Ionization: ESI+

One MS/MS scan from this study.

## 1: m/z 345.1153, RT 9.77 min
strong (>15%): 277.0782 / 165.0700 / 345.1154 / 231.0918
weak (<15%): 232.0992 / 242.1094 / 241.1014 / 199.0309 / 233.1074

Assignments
1 (345.1153): Putatively clotrimazole (C22H17ClN2, [M+H]+): Clc1ccccc1C(c1ccccc1)(c1ccccc1)n1ccnc1.
Peak assignments: m/z 165.0700 C13H9+; m/z 199.0309 C13H8Cl+; m/z 231.0918 C16H11N2+; m/z 232.0992 C16H12N2+•; m/z 233.1074 C16H13N2+; m/z 241.1014 C19H13+; m/z 242.1094 C19H14+•; m/z 277.0782 C19H14Cl+; m/z 345.1154 C22H18ClN2+ (precursor)
